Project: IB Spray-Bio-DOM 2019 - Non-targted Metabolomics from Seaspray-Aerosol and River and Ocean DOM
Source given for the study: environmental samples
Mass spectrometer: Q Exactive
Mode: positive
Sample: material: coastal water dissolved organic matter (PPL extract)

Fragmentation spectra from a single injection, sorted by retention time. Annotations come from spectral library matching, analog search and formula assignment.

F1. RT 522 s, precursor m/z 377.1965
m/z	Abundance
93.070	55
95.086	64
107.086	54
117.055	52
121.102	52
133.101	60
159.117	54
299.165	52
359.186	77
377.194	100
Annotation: Composition C21H29O6+; not identified further. Estimated probability 1.00.
Fragment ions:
  93.070: C7H9+
  95.086: C7H11+
  107.086: C8H11+
  117.055: C5H9O3+
  121.102: C9H13+
  133.101: C10H13+
  159.117: C12H15+
  299.165: C19H23O3+ (C2H6O3 lost)
  359.186: C21H27O5+ (H2O lost)
  377.194: precursor

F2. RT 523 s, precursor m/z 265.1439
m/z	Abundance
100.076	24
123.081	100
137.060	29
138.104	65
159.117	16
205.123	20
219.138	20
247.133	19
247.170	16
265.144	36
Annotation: Composition C15H21O4+; not identified further. Estimated probability 1.00.
Fragment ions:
  123.081: C8H11O+
  137.060: C8H9O2+
  159.117: C12H15+
  205.123: C13H17O2+ (C2H4O2 lost)
  219.138: C14H19O2+ (CH2O2 lost)
  247.133: C15H19O3+ (H2O lost)
  265.144: precursor

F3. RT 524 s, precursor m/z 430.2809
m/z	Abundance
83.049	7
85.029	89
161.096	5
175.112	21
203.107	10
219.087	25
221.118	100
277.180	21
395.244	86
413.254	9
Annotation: Composition C22H40NO7+; not identified further. Estimated probability 0.91.
Fragment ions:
  83.049: C5H7O+
  85.029: C4H5O2+
  161.096: C11H13O+
  175.112: C12H15O+
  203.107: C13H15O2+
  219.087: C9H15O6+
  221.118: C13H17O3+
  395.244: C22H35O6+ (H2O + NH3 lost)
  413.254: C22H37O7+ (NH3 lost)

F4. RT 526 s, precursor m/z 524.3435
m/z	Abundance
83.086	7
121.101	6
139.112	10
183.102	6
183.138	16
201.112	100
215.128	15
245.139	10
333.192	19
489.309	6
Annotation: Likely formula C25H46O10 ([M+NH4]+, ion C25H50NO10+). Estimated probability 0.99.
Fragment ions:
  83.086: C6H11+
  121.101: C9H13+
  139.112: C9H15O+
  183.102: C10H15O3+
  183.138: C11H19O2+
  201.112: C10H17O4+
  215.128: C11H19O4+
  245.139: C12H21O5+
  333.192: C16H29O7+

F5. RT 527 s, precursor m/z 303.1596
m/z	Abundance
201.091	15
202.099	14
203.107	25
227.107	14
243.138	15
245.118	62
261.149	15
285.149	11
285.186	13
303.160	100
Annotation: Composition C18H23O4+; not identified further. Estimated probability 1.00.
Fragment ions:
  201.091: C13H13O2+
  202.099: C13H14O2+•
  203.107: C13H15O2+
  227.107: C15H15O2+ (C3H8O2 lost)
  243.138: C16H19O2+ (C2H4O2 lost)
  245.118: C15H17O3+ (C3H6O lost)
  261.149: C16H21O3+ (C2H2O lost)
  285.149: C18H21O3+ (H2O lost)
  303.160: precursor

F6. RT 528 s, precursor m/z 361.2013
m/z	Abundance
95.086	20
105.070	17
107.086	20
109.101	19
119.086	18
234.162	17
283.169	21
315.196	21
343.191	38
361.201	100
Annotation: Composition C21H29O5+; not identified further. Estimated probability 1.00.
Fragment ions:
  95.086: C7H11+
  105.070: C8H9+
  107.086: C8H11+
  109.101: C8H13+
  119.086: C9H11+
  234.162: C15H22O2+•
  283.169: C19H23O2+ (C2H6O3 lost)
  315.196: C20H27O3+ (CH2O2 lost)
  343.191: C21H27O4+ (H2O lost)
  361.201: precursor

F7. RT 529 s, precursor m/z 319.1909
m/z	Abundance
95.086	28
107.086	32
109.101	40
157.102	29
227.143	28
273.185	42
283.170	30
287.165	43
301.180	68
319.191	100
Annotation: Composition C19H27O4+; not identified further. Estimated probability 1.00.
Fragment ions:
  95.086: C7H11+
  107.086: C8H11+
  109.101: C8H13+
  157.102: C12H13+
  227.143: C16H19O+ (C3H8O3 lost)
  273.185: C18H25O2+ (CH2O2 lost)
  283.170: C19H23O2+ (2 H2O lost)
  287.165: C18H23O3+ (CH4O lost)
  301.180: C19H25O3+ (H2O lost)
  319.191: precursor

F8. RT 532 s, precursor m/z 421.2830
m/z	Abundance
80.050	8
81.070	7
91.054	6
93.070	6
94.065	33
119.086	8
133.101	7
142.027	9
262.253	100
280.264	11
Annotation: Likely formula C20H41N2O5P ([M+H]+, ion C20H42N2O5P+). Likely class: Organic phosphoric acids and derivatives. Estimated probability 0.97.
Chance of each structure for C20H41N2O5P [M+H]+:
  0.16 CCCCCCCCCC=CCCC=CC(O)C(N)COP(=O)(O)OCCN (in silico)
  0.84 something else
Fragment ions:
  80.050: C5H6N+
  81.070: C6H9+
  91.054: C7H7+
  93.070: C7H9+
  94.065: C6H8N+
  119.086: C9H11+
  133.101: C10H13+
  142.027: C2H9NO4P+
  262.253: C18H32N+
  280.264: C18H34NO+

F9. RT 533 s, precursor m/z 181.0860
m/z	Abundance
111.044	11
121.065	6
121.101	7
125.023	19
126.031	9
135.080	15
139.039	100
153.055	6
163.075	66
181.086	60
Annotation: Likely formula C10H12O3 ([M+H]+, ion C10H13O3+). Estimated probability 0.88.
Fragment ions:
  111.044: C6H7O2+ (C4H6O lost)
  121.065: C8H9O+ (C2H4O2 lost)
  125.023: C6H5O3+ (C4H8 lost)
  135.080: C9H11O+ (CH2O2 lost)
  139.039: C7H7O3+ (C3H6 lost)
  153.055: C8H9O3+ (C2H4 lost)
  163.075: C10H11O2+ (H2O lost)
  181.086: precursor

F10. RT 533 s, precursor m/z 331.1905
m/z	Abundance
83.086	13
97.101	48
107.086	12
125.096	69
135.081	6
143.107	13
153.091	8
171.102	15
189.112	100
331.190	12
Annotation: Composition C20H27O4+; not identified further. Estimated probability 1.00.
Fragment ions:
  83.086: C6H11+
  97.101: C7H13+
  107.086: C8H11+
  125.096: C8H13O+
  135.081: C9H11O+
  143.107: C8H15O2+
  153.091: C9H13O2+
  171.102: C9H15O3+
  189.112: C9H17O4+
  331.190: precursor

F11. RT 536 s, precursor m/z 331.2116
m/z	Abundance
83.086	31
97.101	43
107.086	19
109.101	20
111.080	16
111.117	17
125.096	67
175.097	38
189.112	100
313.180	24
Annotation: Likely formula C17H30O6 ([M+H]+, ion C17H31O6+). Estimated probability 0.98.
Fragment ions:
  83.086: C6H11+
  97.101: C7H13+
  107.086: C8H11+
  109.101: C8H13+
  111.080: C7H11O+
  111.117: C8H15+
  125.096: C8H13O+
  175.097: C8H15O4+
  189.112: C9H17O4+

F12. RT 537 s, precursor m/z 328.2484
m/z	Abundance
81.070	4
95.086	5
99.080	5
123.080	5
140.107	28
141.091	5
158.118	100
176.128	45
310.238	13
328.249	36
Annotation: Level 3: C18H33NO4 | [M+H]+ | C1(C)CCCCCCCC(=O)NC(CC(C)C)C(O)CC(=O)O1 or isomer.
Fragment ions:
  123.080: C8H11O+
  140.107: C8H14NO+
  158.118: C8H16NO2+
  176.128: C8H18NO3+
  310.238: C18H32NO3+ (H2O lost)
  328.249: precursor

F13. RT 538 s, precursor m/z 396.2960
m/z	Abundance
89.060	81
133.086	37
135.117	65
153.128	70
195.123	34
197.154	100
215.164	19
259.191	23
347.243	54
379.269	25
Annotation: Likely formula C19H38O7 ([M+NH4]+, ion C19H42NO7+). Likely class: Fatty Acyls. Estimated probability 1.00.
Chance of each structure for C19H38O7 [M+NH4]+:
  0.10 COC(=O)CCCCCCCCCOCCOCCOCCOCCO (in silico)
  0.90 something else
Fragment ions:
  89.060: C4H9O2+
  133.086: C6H13O3+
  135.117: C10H15+
  153.128: C10H17O+
  195.123: C8H19O5+
  197.154: C12H21O2+
  215.164: C12H23O3+
  347.243: C18H35O6+ (CH7NO lost)
  379.269: C19H39O7+ (NH3 lost)

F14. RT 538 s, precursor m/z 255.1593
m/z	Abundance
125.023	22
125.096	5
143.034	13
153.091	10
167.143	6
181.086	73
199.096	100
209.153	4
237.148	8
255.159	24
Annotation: Composition C14H23O4+; not identified further. Estimated probability 0.99.
Fragment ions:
  125.023: C6H5O3+
  125.096: C8H13O+
  143.034: C6H7O4+
  153.091: C9H13O2+
  167.143: C11H19O+ (C3H4O3 lost)
  181.086: C10H13O3+ (C4H10O lost)
  199.096: C10H15O4+ (C4H8 lost)
  209.153: C13H21O2+ (CH2O2 lost)
  237.148: C14H21O3+ (H2O lost)
  255.159: precursor

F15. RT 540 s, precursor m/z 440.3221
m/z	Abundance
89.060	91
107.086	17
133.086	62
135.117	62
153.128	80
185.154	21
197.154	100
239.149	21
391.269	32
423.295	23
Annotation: Likely formula C21H42O8 ([M+NH4]+, ion C21H46NO8+). Estimated probability 1.00.
Fragment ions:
  89.060: C4H9O2+
  107.086: C8H11+
  133.086: C6H13O3+
  135.117: C10H15+
  153.128: C10H17O+
  185.154: C11H21O2+
  197.154: C12H21O2+
  239.149: C10H23O6+
  391.269: C20H39O7+ (CH7NO lost)
  423.295: C21H43O8+ (NH3 lost)

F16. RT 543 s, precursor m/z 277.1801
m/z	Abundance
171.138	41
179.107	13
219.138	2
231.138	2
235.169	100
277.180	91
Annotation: Composition C17H25O3+; not identified further. Estimated probability 0.99.
Fragment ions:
  171.138: C10H19O2+
  179.107: C11H15O2+ (C6H10O lost)
  235.169: C15H23O2+ (C2H2O lost)
  277.180: precursor

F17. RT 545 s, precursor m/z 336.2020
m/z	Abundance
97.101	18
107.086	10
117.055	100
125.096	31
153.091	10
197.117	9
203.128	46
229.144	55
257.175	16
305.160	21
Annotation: Likely formula C15H26O7 ([M+NH4]+, ion C15H30NO7+). Estimated probability 0.97.
Fragment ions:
  97.101: C7H13+
  107.086: C8H11+
  117.055: C5H9O3+
  125.096: C8H13O+
  153.091: C9H13O2+
  203.128: C10H19O4+
  229.144: C12H21O4+
  257.175: C14H25O4+ (CH5NO3 lost)
  305.160: C14H25O7+ (CH5N lost)

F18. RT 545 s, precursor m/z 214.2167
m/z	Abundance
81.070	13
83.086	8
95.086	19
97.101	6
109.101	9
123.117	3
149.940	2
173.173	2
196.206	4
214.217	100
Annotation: Likely formula C13H27NO ([M+H]+, ion C13H28NO+). Estimated probability 0.98.
Chance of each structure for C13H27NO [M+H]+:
  0.23 2-aminotridec-4-en-1-ol, CCCCCCCCC=CCC(N)CO
  0.13 13-aminotridecan-2-one, CC(=O)CCCCCCCCCCCN
  0.08 11-(oxiran-2-yl)undecan-1-amine, NCCCCCCCCCCCC1CO1
  0.56 something else
Fragment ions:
  81.070: C6H9+
  83.086: C6H11+
  95.086: C7H11+
  97.101: C7H13+
  109.101: C8H13+
  196.206: C13H26N+ (H2O lost)
  214.217: precursor

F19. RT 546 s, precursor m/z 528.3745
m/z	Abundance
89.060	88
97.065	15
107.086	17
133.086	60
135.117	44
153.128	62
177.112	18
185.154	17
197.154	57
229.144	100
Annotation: Likely formula C25H50O10 ([M+NH4]+, ion C25H54NO10+). Estimated probability 0.98.
Chance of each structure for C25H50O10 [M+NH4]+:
  0.12 COC(=O)CCCCCCCCCOCCOCCOCCOCCOCCOCCOCCO (in silico)
  0.88 something else
Fragment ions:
  89.060: C4H9O2+
  97.065: C6H9O+
  107.086: C8H11+
  133.086: C6H13O3+
  135.117: C10H15+
  153.128: C10H17O+
  177.112: C8H17O4+
  185.154: C11H21O2+
  197.154: C12H21O2+
  229.144: C12H21O4+

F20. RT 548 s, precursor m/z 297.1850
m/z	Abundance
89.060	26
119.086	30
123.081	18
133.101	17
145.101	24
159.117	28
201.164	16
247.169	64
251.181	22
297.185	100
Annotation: Composition C20H25O2+; not identified further. Estimated probability 0.99.
Fragment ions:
  119.086: C9H11+
  123.081: C8H11O+
  133.101: C10H13+
  145.101: C11H13+
  159.117: C12H15+
  201.164: C15H21+ (C5H4O2 lost)
  247.169: C16H23O2+ (C4H2 lost)
  251.181: C19H23+ (CH2O2 lost)
  297.185: precursor
